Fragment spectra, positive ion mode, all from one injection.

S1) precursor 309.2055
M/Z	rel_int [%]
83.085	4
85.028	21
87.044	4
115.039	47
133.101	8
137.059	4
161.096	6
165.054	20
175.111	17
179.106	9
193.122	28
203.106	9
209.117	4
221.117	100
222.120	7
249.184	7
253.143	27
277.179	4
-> The ion is C18H29O4+. RT = 1210 s.
Peak formulas, by exact mass: m/z 83.085 C6H11+ | m/z 85.028 C4H5O2+ | m/z 115.039 C5H7O3+ | m/z 133.101 C10H13+ | m/z 137.059 C8H9O2+ | m/z 161.096 C11H13O+ | m/z 165.054 C9H9O3+ | m/z 175.111 C12H15O+ | m/z 179.106 C11H15O2+ | m/z 193.122 C12H17O2+ | m/z 221.117 C13H17O3+ | m/z 249.184 C16H25O2+ | m/z 253.143 C14H21O4+ | m/z 277.179 C17H25O3+

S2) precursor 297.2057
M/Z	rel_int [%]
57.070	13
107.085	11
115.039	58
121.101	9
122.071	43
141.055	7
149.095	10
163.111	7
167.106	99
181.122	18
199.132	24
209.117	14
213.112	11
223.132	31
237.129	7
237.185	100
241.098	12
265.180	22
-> Ion C17H29O4+, likely [M+H]+ of C17H28O4; structure open. RT = 1192 s.
Peak formulas, by exact mass: m/z 57.070 C4H9+ | m/z 107.085 C8H11+ | m/z 115.039 C5H7O3+ | m/z 121.101 C9H13+ | m/z 141.055 C7H9O3+ | m/z 149.095 C10H13O+ | m/z 163.111 C11H15O+ | m/z 167.106 C10H15O2+ | m/z 181.122 C11H17O2+ | m/z 199.132 C11H19O3+ | m/z 209.117 C12H17O3+ | m/z 213.112 C11H17O4+ | m/z 223.132 C13H19O3+ | m/z 237.185 C15H25O2+ | m/z 265.180 C16H25O3+

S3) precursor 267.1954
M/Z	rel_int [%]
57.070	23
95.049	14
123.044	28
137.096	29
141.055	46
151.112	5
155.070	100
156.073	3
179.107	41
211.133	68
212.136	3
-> The ion is C16H27O3+. RT = 1214 s.
Peak formulas, by exact mass: m/z 57.070 C4H9+ | m/z 95.049 C6H7O+ | m/z 123.044 C7H7O2+ | m/z 137.096 C9H13O+ | m/z 141.055 C7H9O3+ | m/z 151.112 C10H15O+ | m/z 155.070 C8H11O3+ | m/z 179.107 C11H15O2+ | m/z 211.133 C12H19O3+

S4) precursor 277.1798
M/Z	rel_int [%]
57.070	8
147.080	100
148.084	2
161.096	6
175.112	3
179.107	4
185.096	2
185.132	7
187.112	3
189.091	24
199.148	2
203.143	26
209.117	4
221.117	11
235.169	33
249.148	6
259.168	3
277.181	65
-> Not annotated. RT = 1191 s

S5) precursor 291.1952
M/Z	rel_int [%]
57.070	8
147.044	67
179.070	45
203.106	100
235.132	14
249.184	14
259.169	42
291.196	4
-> The ion is C18H27O3+. Likely class: Cinnamic acids and derivatives. RT = 1183 s.
Peak formulas, by exact mass: m/z 57.070 C4H9+ | m/z 147.044 C9H7O2+ | m/z 179.070 C10H11O3+ | m/z 203.106 C13H15O2+ | m/z 235.132 C14H19O3+ | m/z 249.184 C16H25O2+ | m/z 259.169 C17H23O2+ | m/z 291.196 C18H27O3+ (precursor)

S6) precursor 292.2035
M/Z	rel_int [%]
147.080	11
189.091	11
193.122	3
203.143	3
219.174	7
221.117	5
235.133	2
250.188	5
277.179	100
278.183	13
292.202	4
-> No annotation. RT = 1190 s

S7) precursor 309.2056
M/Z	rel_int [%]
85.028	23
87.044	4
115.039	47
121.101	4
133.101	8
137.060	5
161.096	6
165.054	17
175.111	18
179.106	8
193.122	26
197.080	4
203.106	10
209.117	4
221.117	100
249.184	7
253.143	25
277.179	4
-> Ion C18H29O4+, likely [M+H]+ of C18H28O4; structure open. RT = 1232 s.
Peak formulas, by exact mass: m/z 85.028 C4H5O2+ | m/z 115.039 C5H7O3+ | m/z 133.101 C10H13+ | m/z 137.060 C8H9O2+ | m/z 161.096 C11H13O+ | m/z 165.054 C9H9O3+ | m/z 175.111 C12H15O+ | m/z 179.106 C11H15O2+ | m/z 193.122 C12H17O2+ | m/z 209.117 C12H17O3+ | m/z 221.117 C13H17O3+ | m/z 249.184 C16H25O2+ | m/z 253.143 C14H21O4+ | m/z 277.179 C17H25O3+

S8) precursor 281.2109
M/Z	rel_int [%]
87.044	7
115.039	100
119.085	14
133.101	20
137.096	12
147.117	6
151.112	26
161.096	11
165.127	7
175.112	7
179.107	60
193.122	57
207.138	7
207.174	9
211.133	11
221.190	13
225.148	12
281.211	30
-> The ion is C17H29O3+. RT = 1188 s.
Peak formulas, by exact mass: m/z 87.044 C4H7O2+ | m/z 115.039 C5H7O3+ | m/z 119.085 C9H11+ | m/z 133.101 C10H13+ | m/z 137.096 C9H13O+ | m/z 147.117 C11H15+ | m/z 151.112 C10H15O+ | m/z 165.127 C11H17O+ | m/z 179.107 C11H15O2+ | m/z 193.122 C12H17O2+ | m/z 207.138 C13H19O2+ | m/z 207.174 C14H23O+ | m/z 211.133 C12H19O3+ | m/z 221.190 C15H25O+ | m/z 225.148 C13H21O3+ | m/z 281.211 C17H29O3+ (precursor)

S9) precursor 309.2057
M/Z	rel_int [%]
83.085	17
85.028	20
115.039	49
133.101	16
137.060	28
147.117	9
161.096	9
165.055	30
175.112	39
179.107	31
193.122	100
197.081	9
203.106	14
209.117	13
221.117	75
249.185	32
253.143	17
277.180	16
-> The ion is C18H29O4+. RT = 1188 s.
Peak formulas, by exact mass: m/z 83.085 C6H11+ | m/z 85.028 C4H5O2+ | m/z 115.039 C5H7O3+ | m/z 133.101 C10H13+ | m/z 137.060 C8H9O2+ | m/z 147.117 C11H15+ | m/z 161.096 C11H13O+ | m/z 165.055 C9H9O3+ | m/z 175.112 C12H15O+ | m/z 179.107 C11H15O2+ | m/z 193.122 C12H17O2+ | m/z 197.081 C10H13O4+ | m/z 209.117 C12H17O3+ | m/z 221.117 C13H17O3+ | m/z 249.185 C16H25O2+ | m/z 253.143 C14H21O4+ | m/z 277.180 C17H25O3+

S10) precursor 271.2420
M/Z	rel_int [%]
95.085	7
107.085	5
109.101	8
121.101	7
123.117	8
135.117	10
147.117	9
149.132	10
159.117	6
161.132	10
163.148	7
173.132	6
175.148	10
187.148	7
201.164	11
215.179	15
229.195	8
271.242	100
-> The ion is C20H31+. RT = 1237 s.
Peak formulas, by exact mass: m/z 95.085 C7H11+ | m/z 107.085 C8H11+ | m/z 109.101 C8H13+ | m/z 121.101 C9H13+ | m/z 123.117 C9H15+ | m/z 135.117 C10H15+ | m/z 147.117 C11H15+ | m/z 149.132 C11H17+ | m/z 159.117 C12H15+ | m/z 161.132 C12H17+ | m/z 163.148 C12H19+ | m/z 173.132 C13H17+ | m/z 175.148 C13H19+ | m/z 187.148 C14H19+ | m/z 201.164 C15H21+ | m/z 215.179 C16H23+ | m/z 229.195 C17H25+ | m/z 271.242 C20H31+ (precursor)

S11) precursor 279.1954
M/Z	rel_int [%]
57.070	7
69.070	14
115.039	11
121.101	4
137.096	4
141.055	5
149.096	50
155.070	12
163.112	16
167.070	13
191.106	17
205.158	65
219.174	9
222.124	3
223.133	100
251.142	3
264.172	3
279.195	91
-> The ion is C17H27O3+. RT = 1202 s.
Peak formulas, by exact mass: m/z 57.070 C4H9+ | m/z 69.070 C5H9+ | m/z 115.039 C5H7O3+ | m/z 121.101 C9H13+ | m/z 141.055 C7H9O3+ | m/z 149.096 C10H13O+ | m/z 155.070 C8H11O3+ | m/z 163.112 C11H15O+ | m/z 167.070 C9H11O3+ | m/z 191.106 C12H15O2+ | m/z 205.158 C14H21O+ | m/z 219.174 C15H23O+ | m/z 223.133 C13H19O3+ | m/z 279.195 C17H27O3+ (precursor)

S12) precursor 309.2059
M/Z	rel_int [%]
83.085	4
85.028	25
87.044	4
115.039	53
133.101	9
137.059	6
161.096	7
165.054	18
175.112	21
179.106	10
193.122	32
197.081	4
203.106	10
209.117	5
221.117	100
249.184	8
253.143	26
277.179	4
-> Ion C18H29O4+, likely [M+H]+ of C18H28O4; structure open. RT = 1240 s.
Peak formulas, by exact mass: m/z 83.085 C6H11+ | m/z 85.028 C4H5O2+ | m/z 87.044 C4H7O2+ | m/z 115.039 C5H7O3+ | m/z 133.101 C10H13+ | m/z 137.059 C8H9O2+ | m/z 161.096 C11H13O+ | m/z 165.054 C9H9O3+ | m/z 175.112 C12H15O+ | m/z 179.106 C11H15O2+ | m/z 193.122 C12H17O2+ | m/z 197.081 C10H13O4+ | m/z 209.117 C12H17O3+ | m/z 221.117 C13H17O3+ | m/z 249.184 C16H25O2+ | m/z 253.143 C14H21O4+ | m/z 277.179 C17H25O3+

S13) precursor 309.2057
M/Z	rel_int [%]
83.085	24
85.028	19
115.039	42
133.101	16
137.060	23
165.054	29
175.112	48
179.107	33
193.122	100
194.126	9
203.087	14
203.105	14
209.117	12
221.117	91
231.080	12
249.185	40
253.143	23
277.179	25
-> The ion is C18H29O4+. RT = 1186 s.
Peak formulas, by exact mass: m/z 83.085 C6H11+ | m/z 85.028 C4H5O2+ | m/z 115.039 C5H7O3+ | m/z 133.101 C10H13+ | m/z 137.060 C8H9O2+ | m/z 165.054 C9H9O3+ | m/z 175.112 C12H15O+ | m/z 179.107 C11H15O2+ | m/z 193.122 C12H17O2+ | m/z 209.117 C12H17O3+ | m/z 221.117 C13H17O3+ | m/z 249.185 C16H25O2+ | m/z 253.143 C14H21O4+ | m/z 277.179 C17H25O3+

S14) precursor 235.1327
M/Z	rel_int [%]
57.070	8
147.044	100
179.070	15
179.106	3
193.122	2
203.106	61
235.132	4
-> The ion is C14H19O3+. Likely class: Cinnamic acids and derivatives. RT = 1182 s.
Peak formulas, by exact mass: m/z 57.070 C4H9+ | m/z 147.044 C9H7O2+ | m/z 179.070 C10H11O3+ | m/z 203.106 C13H15O2+ | m/z 235.132 C14H19O3+ (precursor)

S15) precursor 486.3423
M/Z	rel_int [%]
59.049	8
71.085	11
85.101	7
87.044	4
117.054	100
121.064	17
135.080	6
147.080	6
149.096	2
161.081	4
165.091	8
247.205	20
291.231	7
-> The ion is C26H48NO7+. RT = 1217 s.
Peak formulas, by exact mass: m/z 59.049 C3H7O+ | m/z 71.085 C5H11+ | m/z 85.101 C6H13+ | m/z 117.054 C5H9O3+ | m/z 121.064 C8H9O+ | m/z 135.080 C9H11O+ | m/z 147.080 C10H11O+ | m/z 165.091 C10H13O2+ | m/z 247.205 C17H27O+ | m/z 291.231 C19H31O2+

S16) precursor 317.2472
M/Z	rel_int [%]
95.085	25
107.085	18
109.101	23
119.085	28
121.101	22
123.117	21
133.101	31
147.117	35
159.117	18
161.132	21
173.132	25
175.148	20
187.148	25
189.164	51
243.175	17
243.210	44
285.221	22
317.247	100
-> The ion is C21H33O2+. RT = 1216 s.
Peak formulas, by exact mass: m/z 95.085 C7H11+ | m/z 107.085 C8H11+ | m/z 109.101 C8H13+ | m/z 119.085 C9H11+ | m/z 121.101 C9H13+ | m/z 123.117 C9H15+ | m/z 133.101 C10H13+ | m/z 147.117 C11H15+ | m/z 159.117 C12H15+ | m/z 161.132 C12H17+ | m/z 173.132 C13H17+ | m/z 175.148 C13H19+ | m/z 187.148 C14H19+ | m/z 189.164 C14H21+ | m/z 243.210 C18H27+ | m/z 285.221 C20H29O+ | m/z 317.247 C21H33O2+ (precursor)

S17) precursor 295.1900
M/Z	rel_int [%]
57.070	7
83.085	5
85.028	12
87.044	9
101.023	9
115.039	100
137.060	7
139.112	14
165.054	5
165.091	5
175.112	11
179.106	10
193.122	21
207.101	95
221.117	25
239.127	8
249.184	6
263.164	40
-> The ion is C17H27O4+. RT = 1187 s.
Peak formulas, by exact mass: m/z 57.070 C4H9+ | m/z 83.085 C6H11+ | m/z 85.028 C4H5O2+ | m/z 87.044 C4H7O2+ | m/z 101.023 C4H5O3+ | m/z 115.039 C5H7O3+ | m/z 137.060 C8H9O2+ | m/z 139.112 C9H15O+ | m/z 165.054 C9H9O3+ | m/z 165.091 C10H13O2+ | m/z 175.112 C12H15O+ | m/z 179.106 C11H15O2+ | m/z 193.122 C12H17O2+ | m/z 207.101 C12H15O3+ | m/z 221.117 C13H17O3+ | m/z 239.127 C13H19O4+ | m/z 249.184 C16H25O2+ | m/z 263.164 C16H23O3+

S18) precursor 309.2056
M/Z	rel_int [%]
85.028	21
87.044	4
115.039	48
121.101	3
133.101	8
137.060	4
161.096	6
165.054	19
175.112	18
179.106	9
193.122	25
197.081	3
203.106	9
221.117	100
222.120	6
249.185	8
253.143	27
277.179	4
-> The ion is C18H29O4+. RT = 1221 s.
Peak formulas, by exact mass: m/z 85.028 C4H5O2+ | m/z 115.039 C5H7O3+ | m/z 133.101 C10H13+ | m/z 161.096 C11H13O+ | m/z 165.054 C9H9O3+ | m/z 175.112 C12H15O+ | m/z 179.106 C11H15O2+ | m/z 193.122 C12H17O2+ | m/z 221.117 C13H17O3+ | m/z 249.185 C16H25O2+ | m/z 253.143 C14H21O4+

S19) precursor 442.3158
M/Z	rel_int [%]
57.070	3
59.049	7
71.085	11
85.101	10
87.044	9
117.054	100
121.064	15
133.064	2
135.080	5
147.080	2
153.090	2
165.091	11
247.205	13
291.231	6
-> The ion is C24H44NO6+. Likely class: Phenol ethers. RT = 1221 s.
Peak formulas, by exact mass: m/z 59.049 C3H7O+ | m/z 71.085 C5H11+ | m/z 85.101 C6H13+ | m/z 87.044 C4H7O2+ | m/z 117.054 C5H9O3+ | m/z 121.064 C8H9O+ | m/z 135.080 C9H11O+ | m/z 165.091 C10H13O2+ | m/z 247.205 C17H27O+ | m/z 291.231 C19H31O2+

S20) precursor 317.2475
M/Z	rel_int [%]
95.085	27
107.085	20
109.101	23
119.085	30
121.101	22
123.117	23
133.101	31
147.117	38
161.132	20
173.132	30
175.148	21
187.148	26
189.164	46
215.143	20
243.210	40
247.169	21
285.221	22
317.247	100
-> The ion is C21H33O2+. RT = 1203 s.
Peak formulas, by exact mass: m/z 95.085 C7H11+ | m/z 107.085 C8H11+ | m/z 109.101 C8H13+ | m/z 119.085 C9H11+ | m/z 121.101 C9H13+ | m/z 123.117 C9H15+ | m/z 133.101 C10H13+ | m/z 147.117 C11H15+ | m/z 161.132 C12H17+ | m/z 173.132 C13H17+ | m/z 175.148 C13H19+ | m/z 187.148 C14H19+ | m/z 189.164 C14H21+ | m/z 215.143 C15H19O+ | m/z 243.210 C18H27+ | m/z 247.169 C16H23O2+ | m/z 285.221 C20H29O+ | m/z 317.247 C21H33O2+ (precursor)

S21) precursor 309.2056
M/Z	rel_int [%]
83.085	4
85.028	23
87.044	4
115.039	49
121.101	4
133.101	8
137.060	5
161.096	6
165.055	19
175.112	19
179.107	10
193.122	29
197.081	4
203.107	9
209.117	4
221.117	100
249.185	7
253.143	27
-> The ion is C18H29O4+. RT = 1229 s.
Peak formulas, by exact mass: m/z 85.028 C4H5O2+ | m/z 115.039 C5H7O3+ | m/z 121.101 C9H13+ | m/z 133.101 C10H13+ | m/z 137.060 C8H9O2+ | m/z 161.096 C11H13O+ | m/z 165.055 C9H9O3+ | m/z 175.112 C12H15O+ | m/z 179.107 C11H15O2+ | m/z 193.122 C12H17O2+ | m/z 209.117 C12H17O3+ | m/z 221.117 C13H17O3+ | m/z 249.185 C16H25O2+ | m/z 253.143 C14H21O4+

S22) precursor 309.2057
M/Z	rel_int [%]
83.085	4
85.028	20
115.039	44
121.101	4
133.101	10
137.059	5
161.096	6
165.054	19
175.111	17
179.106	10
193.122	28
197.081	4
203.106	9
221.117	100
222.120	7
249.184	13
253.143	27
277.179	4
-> The ion is C18H29O4+. RT = 1197 s.
Peak formulas, by exact mass: m/z 83.085 C6H11+ | m/z 85.028 C4H5O2+ | m/z 115.039 C5H7O3+ | m/z 133.101 C10H13+ | m/z 137.059 C8H9O2+ | m/z 161.096 C11H13O+ | m/z 165.054 C9H9O3+ | m/z 175.111 C12H15O+ | m/z 179.106 C11H15O2+ | m/z 193.122 C12H17O2+ | m/z 221.117 C13H17O3+ | m/z 249.184 C16H25O2+ | m/z 253.143 C14H21O4+ | m/z 277.179 C17H25O3+

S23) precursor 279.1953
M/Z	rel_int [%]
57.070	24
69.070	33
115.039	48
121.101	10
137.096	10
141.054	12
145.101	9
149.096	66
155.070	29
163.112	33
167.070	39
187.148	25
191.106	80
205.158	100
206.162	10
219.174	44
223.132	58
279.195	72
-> The ion is C17H27O3+. RT = 1226 s.
Peak formulas, by exact mass: m/z 57.070 C4H9+ | m/z 69.070 C5H9+ | m/z 115.039 C5H7O3+ | m/z 121.101 C9H13+ | m/z 137.096 C9H13O+ | m/z 141.054 C7H9O3+ | m/z 145.101 C11H13+ | m/z 149.096 C10H13O+ | m/z 155.070 C8H11O3+ | m/z 163.112 C11H15O+ | m/z 167.070 C9H11O3+ | m/z 187.148 C14H19+ | m/z 191.106 C12H15O2+ | m/z 205.158 C14H21O+ | m/z 219.174 C15H23O+ | m/z 223.132 C13H19O3+ | m/z 279.195 C17H27O3+ (precursor)

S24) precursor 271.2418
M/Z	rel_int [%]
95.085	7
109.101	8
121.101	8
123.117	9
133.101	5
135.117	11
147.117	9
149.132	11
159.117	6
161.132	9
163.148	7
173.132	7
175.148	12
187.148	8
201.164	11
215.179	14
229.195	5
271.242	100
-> The ion is C20H31+. RT = 1238 s.
Peak formulas, by exact mass: m/z 95.085 C7H11+ | m/z 109.101 C8H13+ | m/z 121.101 C9H13+ | m/z 123.117 C9H15+ | m/z 133.101 C10H13+ | m/z 135.117 C10H15+ | m/z 147.117 C11H15+ | m/z 149.132 C11H17+ | m/z 159.117 C12H15+ | m/z 161.132 C12H17+ | m/z 163.148 C12H19+ | m/z 173.132 C13H17+ | m/z 175.148 C13H19+ | m/z 187.148 C14H19+ | m/z 201.164 C15H21+ | m/z 215.179 C16H23+ | m/z 229.195 C17H25+ | m/z 271.242 C20H31+ (precursor)

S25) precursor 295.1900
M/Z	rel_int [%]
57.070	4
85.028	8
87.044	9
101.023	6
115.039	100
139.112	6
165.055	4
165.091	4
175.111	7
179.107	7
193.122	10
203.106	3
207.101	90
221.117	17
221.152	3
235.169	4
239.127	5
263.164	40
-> The ion is C17H27O4+. RT = 1185 s.
Peak formulas, by exact mass: m/z 57.070 C4H9+ | m/z 85.028 C4H5O2+ | m/z 87.044 C4H7O2+ | m/z 101.023 C4H5O3+ | m/z 115.039 C5H7O3+ | m/z 139.112 C9H15O+ | m/z 175.111 C12H15O+ | m/z 179.107 C11H15O2+ | m/z 193.122 C12H17O2+ | m/z 207.101 C12H15O3+ | m/z 221.117 C13H17O3+ | m/z 239.127 C13H19O4+ | m/z 263.164 C16H23O3+

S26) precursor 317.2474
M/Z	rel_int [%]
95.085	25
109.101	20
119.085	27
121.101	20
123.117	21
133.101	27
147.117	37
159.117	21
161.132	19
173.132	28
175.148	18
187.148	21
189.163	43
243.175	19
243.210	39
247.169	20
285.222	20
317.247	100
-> The ion is C21H33O2+. RT = 1205 s.
Peak formulas, by exact mass: m/z 95.085 C7H11+ | m/z 109.101 C8H13+ | m/z 119.085 C9H11+ | m/z 121.101 C9H13+ | m/z 123.117 C9H15+ | m/z 133.101 C10H13+ | m/z 147.117 C11H15+ | m/z 159.117 C12H15+ | m/z 161.132 C12H17+ | m/z 173.132 C13H17+ | m/z 175.148 C13H19+ | m/z 187.148 C14H19+ | m/z 189.163 C14H21+ | m/z 243.175 C17H23O+ | m/z 243.210 C18H27+ | m/z 247.169 C16H23O2+ | m/z 317.247 C21H33O2+ (precursor)

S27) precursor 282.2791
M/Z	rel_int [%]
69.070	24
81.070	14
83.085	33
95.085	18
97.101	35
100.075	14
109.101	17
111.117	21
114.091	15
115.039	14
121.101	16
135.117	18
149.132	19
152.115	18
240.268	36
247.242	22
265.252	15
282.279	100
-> The ion is C18H36NO+. RT = 1240 s.
Peak formulas, by exact mass: m/z 69.070 C5H9+ | m/z 81.070 C6H9+ | m/z 83.085 C6H11+ | m/z 95.085 C7H11+ | m/z 97.101 C7H13+ | m/z 100.075 C5H10NO+ | m/z 109.101 C8H13+ | m/z 111.117 C8H15+ | m/z 114.091 C6H12NO+ | m/z 121.101 C9H13+ | m/z 135.117 C10H15+ | m/z 149.132 C11H17+ | m/z 240.268 C16H34N+ | m/z 247.242 C18H31+ | m/z 265.252 C18H33O+ | m/z 282.279 C18H36NO+ (precursor)

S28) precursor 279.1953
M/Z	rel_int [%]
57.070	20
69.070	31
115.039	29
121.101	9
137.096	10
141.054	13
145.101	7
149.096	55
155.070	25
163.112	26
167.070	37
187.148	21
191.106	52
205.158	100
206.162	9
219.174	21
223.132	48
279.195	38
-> The ion is C17H27O3+. RT = 1227 s.
Peak formulas, by exact mass: m/z 57.070 C4H9+ | m/z 69.070 C5H9+ | m/z 115.039 C5H7O3+ | m/z 121.101 C9H13+ | m/z 137.096 C9H13O+ | m/z 141.054 C7H9O3+ | m/z 145.101 C11H13+ | m/z 149.096 C10H13O+ | m/z 155.070 C8H11O3+ | m/z 163.112 C11H15O+ | m/z 167.070 C9H11O3+ | m/z 187.148 C14H19+ | m/z 191.106 C12H15O2+ | m/z 205.158 C14H21O+ | m/z 219.174 C15H23O+ | m/z 223.132 C13H19O3+ | m/z 279.195 C17H27O3+ (precursor)

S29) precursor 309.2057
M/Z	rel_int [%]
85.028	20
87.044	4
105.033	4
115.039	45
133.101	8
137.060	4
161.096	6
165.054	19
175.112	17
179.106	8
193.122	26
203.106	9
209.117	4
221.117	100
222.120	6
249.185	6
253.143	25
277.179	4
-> The ion is C18H29O4+. RT = 1209 s.
Peak formulas, by exact mass: m/z 85.028 C4H5O2+ | m/z 105.033 C7H5O+ | m/z 115.039 C5H7O3+ | m/z 133.101 C10H13+ | m/z 137.060 C8H9O2+ | m/z 161.096 C11H13O+ | m/z 165.054 C9H9O3+ | m/z 175.112 C12H15O+ | m/z 179.106 C11H15O2+ | m/z 193.122 C12H17O2+ | m/z 221.117 C13H17O3+ | m/z 249.185 C16H25O2+ | m/z 253.143 C14H21O4+

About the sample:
Organism or sample type: Ostreopsis
Instrument: LTQ Orbitrap Elite
Extract: PPL solid phase extraction at pH 2
Material: culture supernatant
Dataset: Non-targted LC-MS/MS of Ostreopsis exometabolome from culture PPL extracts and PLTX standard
